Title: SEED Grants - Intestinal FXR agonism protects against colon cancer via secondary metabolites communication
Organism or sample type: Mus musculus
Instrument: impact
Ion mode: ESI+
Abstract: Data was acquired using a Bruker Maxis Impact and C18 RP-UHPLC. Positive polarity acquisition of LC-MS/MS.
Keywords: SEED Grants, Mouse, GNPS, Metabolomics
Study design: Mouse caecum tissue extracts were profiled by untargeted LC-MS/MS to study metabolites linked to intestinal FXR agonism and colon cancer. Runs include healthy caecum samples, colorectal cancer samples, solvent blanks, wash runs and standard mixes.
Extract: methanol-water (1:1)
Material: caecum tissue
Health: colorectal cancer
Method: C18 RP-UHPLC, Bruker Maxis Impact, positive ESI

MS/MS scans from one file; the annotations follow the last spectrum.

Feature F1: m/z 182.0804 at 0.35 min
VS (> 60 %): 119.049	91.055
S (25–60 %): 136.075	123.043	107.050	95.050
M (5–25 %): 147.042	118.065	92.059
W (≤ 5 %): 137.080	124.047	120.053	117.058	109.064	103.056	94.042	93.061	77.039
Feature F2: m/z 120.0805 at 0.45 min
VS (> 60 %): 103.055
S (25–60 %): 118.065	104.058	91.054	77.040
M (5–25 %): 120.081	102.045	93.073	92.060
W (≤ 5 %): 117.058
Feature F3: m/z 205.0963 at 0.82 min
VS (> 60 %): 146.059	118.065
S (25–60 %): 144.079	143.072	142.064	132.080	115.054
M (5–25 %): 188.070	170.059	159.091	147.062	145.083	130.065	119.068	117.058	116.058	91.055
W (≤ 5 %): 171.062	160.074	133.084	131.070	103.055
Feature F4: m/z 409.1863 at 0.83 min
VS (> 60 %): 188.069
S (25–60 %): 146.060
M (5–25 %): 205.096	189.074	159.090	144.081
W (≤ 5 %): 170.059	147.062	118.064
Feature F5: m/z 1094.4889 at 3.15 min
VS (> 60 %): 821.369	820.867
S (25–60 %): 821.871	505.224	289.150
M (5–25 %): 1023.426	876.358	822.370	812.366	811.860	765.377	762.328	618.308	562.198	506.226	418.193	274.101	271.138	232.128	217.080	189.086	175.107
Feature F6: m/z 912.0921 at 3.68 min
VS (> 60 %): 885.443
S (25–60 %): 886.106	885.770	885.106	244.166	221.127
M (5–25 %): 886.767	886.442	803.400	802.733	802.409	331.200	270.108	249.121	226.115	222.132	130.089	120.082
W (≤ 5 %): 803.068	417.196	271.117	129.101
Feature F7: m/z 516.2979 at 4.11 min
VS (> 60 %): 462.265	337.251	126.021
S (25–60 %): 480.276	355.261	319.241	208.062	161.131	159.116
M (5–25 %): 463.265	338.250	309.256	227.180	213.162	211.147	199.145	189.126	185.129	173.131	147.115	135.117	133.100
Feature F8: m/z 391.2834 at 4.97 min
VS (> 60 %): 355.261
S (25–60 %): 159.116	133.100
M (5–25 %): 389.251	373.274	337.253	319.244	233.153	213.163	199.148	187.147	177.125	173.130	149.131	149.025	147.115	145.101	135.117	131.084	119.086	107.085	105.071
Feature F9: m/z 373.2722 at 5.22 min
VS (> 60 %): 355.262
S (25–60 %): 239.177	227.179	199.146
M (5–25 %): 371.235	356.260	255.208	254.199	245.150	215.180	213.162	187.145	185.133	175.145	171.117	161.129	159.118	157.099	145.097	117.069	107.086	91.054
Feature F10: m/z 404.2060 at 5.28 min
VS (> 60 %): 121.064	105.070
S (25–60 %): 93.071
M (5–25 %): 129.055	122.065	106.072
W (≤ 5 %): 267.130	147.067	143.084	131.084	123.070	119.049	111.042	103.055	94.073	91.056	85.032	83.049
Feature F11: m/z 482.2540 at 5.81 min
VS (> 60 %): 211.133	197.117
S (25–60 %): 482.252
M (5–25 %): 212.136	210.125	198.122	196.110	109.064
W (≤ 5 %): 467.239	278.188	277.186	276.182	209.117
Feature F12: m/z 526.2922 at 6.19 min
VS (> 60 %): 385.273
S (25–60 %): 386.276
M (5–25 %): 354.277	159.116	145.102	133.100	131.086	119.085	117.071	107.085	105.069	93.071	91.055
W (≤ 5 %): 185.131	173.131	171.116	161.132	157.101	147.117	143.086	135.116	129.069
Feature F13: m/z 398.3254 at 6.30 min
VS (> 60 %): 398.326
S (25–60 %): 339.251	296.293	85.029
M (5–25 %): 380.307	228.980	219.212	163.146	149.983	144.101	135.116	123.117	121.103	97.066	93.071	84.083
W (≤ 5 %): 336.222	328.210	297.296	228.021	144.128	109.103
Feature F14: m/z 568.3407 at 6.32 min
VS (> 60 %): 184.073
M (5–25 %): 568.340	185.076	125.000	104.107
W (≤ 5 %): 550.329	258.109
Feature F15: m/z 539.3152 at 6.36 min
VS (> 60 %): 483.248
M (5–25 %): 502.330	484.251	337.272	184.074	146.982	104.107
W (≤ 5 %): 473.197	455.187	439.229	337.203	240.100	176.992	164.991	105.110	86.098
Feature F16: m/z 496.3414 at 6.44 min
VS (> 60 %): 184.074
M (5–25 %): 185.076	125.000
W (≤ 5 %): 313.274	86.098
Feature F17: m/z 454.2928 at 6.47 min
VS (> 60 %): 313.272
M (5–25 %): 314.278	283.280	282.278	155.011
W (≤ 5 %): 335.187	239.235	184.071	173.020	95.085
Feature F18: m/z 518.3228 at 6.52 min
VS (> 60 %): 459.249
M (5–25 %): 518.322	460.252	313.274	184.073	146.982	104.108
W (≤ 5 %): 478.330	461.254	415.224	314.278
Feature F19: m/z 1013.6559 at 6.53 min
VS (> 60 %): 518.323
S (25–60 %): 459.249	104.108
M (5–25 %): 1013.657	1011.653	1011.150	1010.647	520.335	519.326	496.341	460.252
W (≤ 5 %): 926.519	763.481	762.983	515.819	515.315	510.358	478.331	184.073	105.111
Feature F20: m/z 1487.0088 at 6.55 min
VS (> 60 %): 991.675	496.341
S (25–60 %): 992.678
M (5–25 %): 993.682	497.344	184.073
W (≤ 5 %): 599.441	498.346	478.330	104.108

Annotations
F1 (182.0804): Level 2: Tyrosine | C9H11NO3 | [M+H]+ | NC(Cc1ccc(O)cc1)C(=O)O. Compound class: Organic acids and derivatives / Carboxylic acids and derivatives.
Peak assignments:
136.075: C8H10NO+ tyrosine immonium
123.043: C7H7O2+ (C2H5NO lost)
119.049: C8H7O+ (CH5NO2 lost)
109.064: C7H9O+ (*Cc1ccc(O)cc1)
107.050: C7H7O+ hydroxybenzyl
77.039: C6H5+ phenyl
F2 (120.0805): Composition C8H10N+; not identified further.
Peak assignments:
120.081: C8H10N+ (precursor)
103.055: C8H7+ (NH3 lost)
91.054: C7H7+ (CH3N lost)
F3 (205.0963): C11H12N2O2, seen as [M+H]+. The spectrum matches Tryptophan, NC(Cc1c[nH]c2ccccc12)C(=O)O (MSI level 2).
Peak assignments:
188.070: C11H10NO2+ (NH3 lost)
170.059: C11H8NO+ (H2O + NH3 lost)
159.091: C10H11N2+ tryptophan immonium
146.059: C9H8NO+ (C2H5NO lost)
143.072: C10H9N+•
142.064: C10H8N+ (CH5NO2 lost)
132.080: C9H10N+ (*Cc1c[nH]c2ccccc12)
130.065: C9H8N+ indolylmethyl (quinolinium)
118.065: C8H8N+ (*c1c[nH]c2ccccc12)
115.054: C9H7+ (C2H6N2O2 lost)
91.055: C7H7+
F4 (409.1863): Composition C22H25N4O4+; not identified further. Likely class: Indoles and derivatives. Confidence 0.99.
Ranked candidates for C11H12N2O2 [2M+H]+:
Tryptophan, NC(Cc1c[nH]c2ccccc12)C(=O)O (30%)
none of these (70%)
Peak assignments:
205.096: C11H13N2O2+
188.069: C11H10NO2+
159.090: C10H11N2+
146.060: C9H8NO+
144.081: C10H10N+
F5 (1094.4889): No annotation.
F6 (912.0921): No annotation.
F7 (516.2979): Ion C26H46NO7S+, likely [M+H]+ of C26H45NO7S; structure open. Likely class: Steroids and steroid derivatives.
Ranked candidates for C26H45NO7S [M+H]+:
taurohyocholic acid, CC(CCC(=O)NCCS(=O)(=O)O)C1CCC2C3C(O)C(O)C4CC(O)CCC4(C)C3CCC12C (30%)
CC(CCC(=O)NCCS(=O)(=O)O)C1CCC2C3(O)CCC4CC(O)CCC4(C)C3CC(O)C12C (5%)
CC(CCC(=O)NCCS(=O)(=O)O)C1CCC2C3CC(O)C4CC(O)CCC4(C)C3CC(O)C12C (3%)
none of these (62%)
Peak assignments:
480.276: C26H42NO5S+ (2 H2O lost)
462.265: C26H40NO4S+ (3 H2O lost)
355.261: C24H35O2+
338.250: C20H36NOS+
337.251: C24H33O+
319.241: C24H31+
309.256: C23H33+
227.180: C17H23+
213.162: C16H21+
211.147: C16H19+
208.062: C7H14NO4S+
173.131: C13H17+
159.116: C12H15+
135.117: C10H15+
126.021: C2H8NO3S+
F8 (391.2834): Composition C24H39O4+; not identified further. Likely class: Steroids and steroid derivatives. Confidence 1.00.
Peak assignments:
373.274: C24H37O3+ (H2O lost)
355.261: C24H35O2+ (2 H2O lost)
337.253: C24H33O+ (3 H2O lost)
233.153: C15H21O2+
213.163: C16H21+
199.148: C15H19+
187.147: C14H19+
159.116: C12H15+
149.131: C11H17+
145.101: C11H13+
135.117: C10H15+
133.100: C10H13+
131.084: C10H11+
107.085: C8H11+
F9 (373.2722): Composition C24H37O3+; not identified further. Likely class: Steroids and steroid derivatives. Confidence 0.94.
Peak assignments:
355.262: C24H35O2+ (H2O lost)
239.177: C18H23+
227.179: C17H23+
215.180: C16H23+
213.162: C16H21+
199.146: C15H19+
185.133: C14H17+
171.117: C13H15+
117.069: C9H9+
107.086: C8H11+
91.054: C7H7+
F10 (404.2060): Ion C22H30NO6+, likely [M+NH4]+ of C22H26O6; structure open.
Ranked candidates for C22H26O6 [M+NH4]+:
Cc1ccc(C2OC3COC(c4ccc(C)cc4)OC3C(C(O)CO)O2)cc1 (47%)
Cc1ccc(C2OCC(C(O)C(O)C3COC(c4ccc(C)cc4)O3)O2)cc1 (9%)
Cc1ccccc1C1OC2COC(c3ccccc3C)OC2C(C(O)CO)O1 (4%)
Cc1ccc(C2OCC(C3OC(c4ccc(C)cc4)OC3C(O)CO)O2)cc1 (3%)
none of these (37%)
Peak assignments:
129.055: C6H9O3+
121.064: C8H9O+
119.049: C8H7O+
105.070: C8H9+
F11 (482.2540): No confident match or formula.
F12 (526.2922): Lipid: LPE 22:6 (C27H44NO7P, [M+H]+).
Peak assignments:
385.273: C25H37O3+
159.116: C12H15+
147.117: C11H15+
145.102: C11H13+
133.100: C10H13+
131.086: C10H11+
119.085: C9H11+
117.071: C9H9+
107.085: C8H11+
105.069: C8H9+
F13 (398.3254): CAR 16:1, C23H43NO4, [M+H]+; acylcarnitine by its class-specific fragments. The chain is known only by its carbons and double bonds.
Peak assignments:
398.326: C23H44NO4+ (precursor)
339.251: C20H35O4+ (C3H9N lost)
296.293: C19H38NO+
144.101: C7H14NO2+
135.116: C10H15+
123.117: C9H15+
93.071: C7H9+
F14 (568.3407): lysophosphatidylcholine; LPC 22:6; C30H50NO7P; [M+H]+. The chain is known only by its carbons and double bonds.
Peak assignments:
568.340: C30H51NO7P+ (precursor)
550.329: C30H49NO6P+ (H2O lost)
184.073: C5H15NO4P+
125.000: C2H6O4P+
104.107: C5H14NO+
F15 (539.3152): Not annotated.
F16 (496.3414): Composition C24H51NO7P+; not identified further. Likely class: Glycerophospholipids.
Peak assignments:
184.074: C5H15NO4P+
125.000: C2H6O4P+
F17 (454.2928): Lipid: LPE 16:0 (C21H44NO7P, [M+H]+).
Peak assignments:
313.272: C19H37O3+
282.278: C18H36NO+
155.011: C3H8O5P+
F18 (518.3228): C24H50NO7P, [M+Na]+: LPC 16:0 or an isomer (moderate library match). Branching and the place of the chain on the backbone are not determined. Possibly an in-source product of F19.
Peak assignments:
459.249: C21H41NaO7P+ (C3H9N lost)
313.274: C19H37O3+
146.982: C2H5NaO4P+
F19 (1013.6559): Composition C48H100N2NaO14P2+; not identified further. Likely class: Glycerophospholipids. Confidence 0.99.
Peak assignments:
104.108: C5H14NO+
F20 (1487.0088): Unassigned.
